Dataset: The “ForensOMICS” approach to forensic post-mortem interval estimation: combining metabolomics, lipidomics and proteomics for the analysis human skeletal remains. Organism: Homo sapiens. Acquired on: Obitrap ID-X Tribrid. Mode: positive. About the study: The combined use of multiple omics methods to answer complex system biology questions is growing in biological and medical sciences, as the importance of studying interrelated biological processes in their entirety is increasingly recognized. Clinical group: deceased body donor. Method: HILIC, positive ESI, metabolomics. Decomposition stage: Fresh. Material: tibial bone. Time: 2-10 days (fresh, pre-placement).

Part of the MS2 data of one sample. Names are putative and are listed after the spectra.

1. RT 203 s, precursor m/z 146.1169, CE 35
abundant, above 25% of base peak at m/z 87.0436 [C4H7O2+ (C3H9N lost)].
less abundant, 5-25% at m/z 60.0803 [C3H10N+ (C4H6O2 lost)] 86.0596 [C4H8NO+ (C3H8O lost)] 146.1169 [C7H16NO2+ precursor].
low abundance, below 5% at m/z 62.9286 86.0958.
2. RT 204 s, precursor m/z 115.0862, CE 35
abundant, above 25% of base peak at m/z 70.0647 [C4H8N+ (CH3NO lost)].
less abundant, 5-25% at m/z 115.0859 [C5H11N2O+ precursor].
3. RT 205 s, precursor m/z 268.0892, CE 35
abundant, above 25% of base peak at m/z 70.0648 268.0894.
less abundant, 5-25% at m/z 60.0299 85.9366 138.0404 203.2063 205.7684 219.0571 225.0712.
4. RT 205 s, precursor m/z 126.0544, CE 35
abundant, above 25% of base peak at m/z 126.0543 [C6H8NO2+ precursor].
less abundant, 5-25% at m/z 53.0382 [C4H5+ (C2H3NO2 lost)] 56.0491 [C3H6N+ (C3H2O2 lost)] 70.0647 [C4H8N+ (C2O2 lost)] 71.0123 [C3H3O2+ (C3H5N lost)] 80.0490 [C5H6N+ (CH2O2 lost)] 81.0331 [C5H5O+ (CH3NO lost)].
low abundance, below 5% at m/z 54.0335 [C3H4N+ (C3H4O2 lost)] 54.0349 55.0175 [C3H3O+ (C3H5NO lost)] 55.0538 [C4H7+ (C2HNO2 lost)] 57.0331 [C3H5O+ (C3H3NO lost)] 58.0648 68.9968 [C3HO2+ (C3H7N lost)] 84.0550 98.0596 [C5H8NO+ (CO lost)] 100.0004 108.0439 [C6H6NO+ (H2O lost)] 109.0279 [C6H5O2+ (NH3 lost)] 117.0277.
5. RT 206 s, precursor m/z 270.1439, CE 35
abundant, above 25% of base peak at m/z 70.0647 [C4H8N+] 72.0803 [C4H10N+] 86.0595 [C4H8NO+] 114.0542 [C5H8NO2+] 252.1333 [C12H18N3O3+ (H2O lost)].
less abundant, 5-25% at m/z 84.0439 [C4H6NO+] 86.0957 [C5H12N+] 99.0548 [C4H7N2O+] 100.1399 103.0386 [C4H7O3+] 127.0493 [C5H7N2O2+] 129.1014 [C6H13N2O+] 139.0858 [C7H11N2O+] 224.1022 [C10H14N3O3+ (C2H6O lost)] 237.7366 252.0970.
6. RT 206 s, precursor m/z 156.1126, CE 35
abundant, above 25% of base peak at m/z 86.0959 [C5H12N+ (C2H2N2O lost)] 156.1125 [C7H14N3O+ precursor].
less abundant, 5-25% at m/z 58.0647 [C3H8N+ (C4H6N2O lost)] 69.0695 [C5H9+ (C2H5N3O lost)] 111.0913 [C6H11N2+ (CH3NO lost)] 128.1178 [C6H14N3+ (CO lost)].
low abundance, below 5% at m/z 55.0540 [C4H7+] 76.8746 116.9708 144.9697 147.8742.
7. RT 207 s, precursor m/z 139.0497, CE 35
abundant, above 25% of base peak at m/z 68.0491 [C4H6N+ (C2HNO2 lost)] 93.0442 [C5H5N2+ (CH2O2 lost)] 121.0390 [C6H5N2O+ (H2O lost)] 139.0495 [C6H7N2O2+ precursor].
less abundant, 5-25% at m/z 66.0334 [C4H4N+ (C2H3NO2 lost)] 95.0599 [C5H7N2+ (CO2 lost)].
low abundance, below 5% at m/z 82.0647 97.0392 [C4H5N2O+ (C2H2O lost)] 98.9837 111.0911.
8. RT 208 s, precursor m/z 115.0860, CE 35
abundant, above 25% of base peak at m/z 70.0647 [C4H8N+ (CH3NO lost)].
less abundant, 5-25% at m/z 115.0860 [C5H11N2O+ precursor].
low abundance, below 5% at m/z 56.0492 86.0468 87.0629.
9. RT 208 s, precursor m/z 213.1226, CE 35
abundant, above 25% of base peak at m/z 70.0647 [C4H8N+] 98.0595 [C5H8NO+] 99.0628.
less abundant, 5-25% at m/z 70.8853 71.0682 84.0438 [C4H6NO+] 86.0961 [C5H12N+] 117.0920 128.1095 186.1311 191.1154.
10. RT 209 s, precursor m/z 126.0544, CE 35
abundant, above 25% of base peak at m/z 126.0543 [C6H8NO2+ precursor].
less abundant, 5-25% at m/z 53.0382 [C4H5+ (C2H3NO2 lost)] 56.0491 [C3H6N+ (C3H2O2 lost)] 71.0123 [C3H3O2+ (C3H5N lost)] 80.0490 [C5H6N+ (CH2O2 lost)] 81.0330 [C5H5O+ (CH3NO lost)].
low abundance, below 5% at m/z 54.0335 [C3H4N+ (C3H4O2 lost)] 55.0174 [C3H3O+ (C3H5NO lost)] 55.0539 [C4H7+ (C2HNO2 lost)] 57.0331 [C3H5O+ (C3H3NO lost)] 68.9968 [C3HO2+ (C3H7N lost)] 70.0647 [C4H8N+ (C2O2 lost)] 84.0549 98.0595 [C5H8NO+ (CO lost)] 108.0438 [C6H6NO+ (H2O lost)] 109.0278 [C6H5O2+ (NH3 lost)] 115.0155.
11. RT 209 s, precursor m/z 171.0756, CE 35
abundant, above 25% of base peak at m/z 55.0539 [C4H7+] 72.0439 [C3H6NO+ (C4H5NO2 lost)] 89.0704 [C3H9N2O+ (C4H2O2 lost)].
less abundant, 5-25% at m/z 49.9988 68.0491 [C4H6N+] 70.0649 [C4H8N+] 81.9325 83.0850 [C6H11+ (CN2O3 lost)] 90.0193 102.9420 125.0703 [C6H9N2O+ (CH2O2 lost)] 171.0756 [C7H11N2O3+ precursor].
12. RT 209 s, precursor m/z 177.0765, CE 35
abundant, above 25% of base peak at m/z 81.0442 [C4H5N2+ (C4H4N2O lost)] 108.0550 [C5H6N3+ (C3H3NO lost)] 177.0763 [C8H9N4O+ precursor].
less abundant, 5-25% at m/z 134.0706 [C7H8N3+ (HNCO lost)].
low abundance, below 5% at m/z 109.9828 149.0809 [C7H9N4+ (CO lost)].
13. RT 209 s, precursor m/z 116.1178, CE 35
abundant, above 25% of base peak at m/z 57.0695 [C4H9+ (CH5N3 lost)] 70.0647 [C4H8N+ (CH6N2 lost)] 116.1176 [C5H14N3+ precursor].
less abundant, 5-25% at m/z 60.0552 74.0960 [C4H12N+ (CH2N2 lost)] 99.0911 [C5H11N2+ (NH3 lost)].
low abundance, below 5% at m/z 59.9786 71.0682 88.9481 98.8653.
14. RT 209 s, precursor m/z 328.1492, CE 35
abundant, above 25% of base peak at m/z 70.0647 [C4H8N+] 98.0594 [C5H8NO+] 126.0542 [C6H8NO2+].
less abundant, 5-25% at m/z 59.0600 [C2H7N2+] 62.0261 75.0255 86.0596 [C4H8NO+] 86.8740 89.0592 [C4H9O2+] 93.0360 98.8764 98.9837 152.1203 159.9049 171.0766 203.1017 [C8H15N2O4+] 211.1072 [C10H15N2O3+] 239.1009 [C11H15N2O4+ (C3H7NO2 lost)] 287.2307 300.1547 [C13H22N3O5+ (CO lost)].
15. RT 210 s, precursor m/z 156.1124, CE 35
abundant, above 25% of base peak at m/z 86.0959 [C5H12N+ (C2H2N2O lost)].
less abundant, 5-25% at m/z 58.0648 [C3H8N+ (C4H6N2O lost)] 69.0695 [C5H9+ (C2H5N3O lost)] 128.1175 [C6H14N3+ (CO lost)] 156.1124 [C7H14N3O+ precursor].
low abundance, below 5% at m/z 111.0910.
16. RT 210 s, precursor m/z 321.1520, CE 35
abundant, above 25% of base peak at m/z 321.1518 [C13H22N4NaO4+ precursor].
less abundant, 5-25% at m/z 86.0595 [C4H8NO+].
low abundance, below 5% at m/z 66.0091 76.8720 224.0898 [C11H14NO4+ (C2H8N3Na lost)] 270.9880.
17. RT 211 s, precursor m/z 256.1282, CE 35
abundant, above 25% of base peak at m/z 72.0803 [C4H10N+].
less abundant, 5-25% at m/z 55.0540 [C4H7+] 70.0648 [C4H8N+] 115.0859 [C5H11N2O+] 139.0856 [C7H11N2O+] 157.0966 [C7H13N2O2+ (C4H5NO2 lost)] 171.1119 [C8H15N2O2+ (C3H3NO2 lost)] 185.0911 [C8H13N2O3+ (C3H5NO lost)] 239.1480.
low abundance, below 5% at m/z 57.0846 62.0274 70.9556 86.0960 89.0593 [C4H9O2+] 98.0593 128.0700 153.1019 214.1925.
18. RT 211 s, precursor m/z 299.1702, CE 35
abundant, above 25% of base peak at m/z 70.0647 [C4H8N+] 183.0756 [C8H11N2O3+].
less abundant, 5-25% at m/z 155.0809 [C7H11N2O2+] 254.1489 [C12H20N3O3+ (CH3NO lost)].
low abundance, below 5% at m/z 71.0740 80.9572 111.9284 127.0676 282.1441.
19. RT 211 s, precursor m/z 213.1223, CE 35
abundant, above 25% of base peak at m/z 70.0647 [C4H8N+] 71.0680 98.0595 [C5H8NO+] 99.0630.
less abundant, 5-25% at m/z 54.9090 70.0409 88.0752 [C4H10NO+] 119.8827 169.0963 [C8H13N2O2+ (C2H4O lost)] 190.1221.
20. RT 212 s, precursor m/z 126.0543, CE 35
abundant, above 25% of base peak at m/z 126.0543 [C6H8NO2+ precursor].
less abundant, 5-25% at m/z 53.0382 [C4H5+ (C2H3NO2 lost)] 56.0491 [C3H6N+ (C3H2O2 lost)] 70.0647 [C4H8N+ (C2O2 lost)] 71.0123 [C3H3O2+ (C3H5N lost)] 80.0490 [C5H6N+ (CH2O2 lost)] 81.0331 [C5H5O+ (CH3NO lost)].
low abundance, below 5% at m/z 53.0396 54.0334 [C3H4N+ (C3H4O2 lost)] 55.0175 [C3H3O+ (C3H5NO lost)] 55.0539 [C4H7+ (C2HNO2 lost)] 57.0332 [C3H5O+ (C3H3NO lost)] 58.0649 67.0726 68.0577 68.9967 [C3HO2+ (C3H7N lost)] 72.0724 85.0391 98.0595 [C5H8NO+ (CO lost)] 106.0576 108.0437 [C6H6NO+ (H2O lost)] 109.0279 [C6H5O2+ (NH3 lost)].
21. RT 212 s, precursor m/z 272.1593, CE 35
abundant, above 25% of base peak at m/z 72.0803 [C4H10N+].
less abundant, 5-25% at m/z 86.0959 [C5H12N+] 171.1120 [C8H15N2O2+] 199.1068 [C9H15N2O3+ (C3H7NO lost)].
low abundance, below 5% at m/z 75.0548 100.0751 132.0652 185.0912 [C8H13N2O3+ (C4H9NO lost)] 189.1060 228.1335.
22. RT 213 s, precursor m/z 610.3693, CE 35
abundant, above 25% of base peak at m/z 184.0724 [C5H15NO4P+].
less abundant, 5-25% at m/z 86.0959 [C5H12N+] 124.9991 [C2H6O4P+] 610.3694 [C29H57NO10P+ precursor].
low abundance, below 5% at m/z 89.0592 168.1611 355.0687.

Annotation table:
1 (146.1169): The ion is C7H16NO2+. Class: Carboxylic acids and derivatives.
2 (115.0862): The ion is C5H11N2O+. Class: Carboxylic acids and derivatives. Possibly formed in the source.
3 (268.0892): Unknown.
4 (126.0544): The ion is C6H8NO2+.
5 (270.1439): Likely formula C12H19N3O4 ([M+H]+, ion C12H20N3O4+).
6 (156.1126): Likely formula C7H13N3O ([M+H]+, ion C7H14N3O+).
Chance of each structure for C7H13N3O [M+H]+: 2-amino-4-butan-2-yl-1,4-dihydroimidazol-5-one, CCC(C)C1N=C(N)NC1=O, p=0.12; none of these, p=0.88
7 (139.0497): [M+H]+, C6H6N2O2, O=C(O)C=Cc1cnc[nH]1, Urocanic acid [level 2]
8 (115.0860): The ion is C5H11N2O+. Possibly formed in the source.
9 (213.1226): Likely formula C10H16N2O3 ([M+H]+, ion C10H17N2O3+). Class: Carboxylic acids and derivatives.
Chance of each structure for C10H16N2O3 [M+H]+: 2-(morpholine-4-carbonyl)pyrrolidine-1-carbaldehyde, O=CN1CCCC1C(=O)N1CCOCC1, p=0.23; Pro-Pro, O=C(O)C1CCCN1C(=O)C1CCCN1, p=0.05; none of these, p=0.72
10 (126.0544): The ion is C6H8NO2+.
11 (171.0756): The ion is C7H11N2O3+.
12 (177.0765): The ion is C8H9N4O+.
13 (116.1178): Likely formula C5H13N3 ([M+H]+, ion C5H14N3+). Class: Organonitrogen compounds.
Chance of each structure for C5H13N3 [M+H]+: 2-butylguanidine, CCCCN=C(N)N, p=0.22; none of these, p=0.78
14 (328.1492): Likely formula C14H21N3O6 ([M+H]+, ion C14H22N3O6+).
Chance of each structure for C14H21N3O6 [M+H]+: CC(NC(=O)C1CC(O)CN1C(=O)C1CCCN1C=O)C(=O)O (in silico), p=0.22; none of these, p=0.78
15 (156.1124): Likely formula C7H13N3O ([M+H]+, ion C7H14N3O+).
Chance of each structure for C7H13N3O [M+H]+: 2-amino-4-butan-2-yl-1,4-dihydroimidazol-5-one, CCC(C)C1N=C(N)NC1=O, p=0.12; none of these, p=0.88
16 (321.1520): The ion is C13H22N4NaO4+. This ion alone may not settle the call.
17 (256.1282): The ion is C11H18N3O4+. Class: Carboxylic acids and derivatives.
18 (299.1702): The ion is C13H23N4O4+.
19 (213.1223): Likely formula C10H16N2O3 ([M+H]+, ion C10H17N2O3+). Class: Carboxylic acids and derivatives.
Chance of each structure for C10H16N2O3 [M+H]+: 2-(morpholine-4-carbonyl)pyrrolidine-1-carbaldehyde, O=CN1CCCC1C(=O)N1CCOCC1, p=0.22; Pro-Pro, O=C(O)C1CCCN1C(=O)C1CCCN1, p=0.05; none of these, p=0.73
20 (126.0543): The ion is C6H8NO2+.
21 (272.1593): Likely formula C12H21N3O4 ([M+H]+, ion C12H22N3O4+).
22 (610.3693): The ion is C29H57NO10P+. Class: Glycerophospholipids.
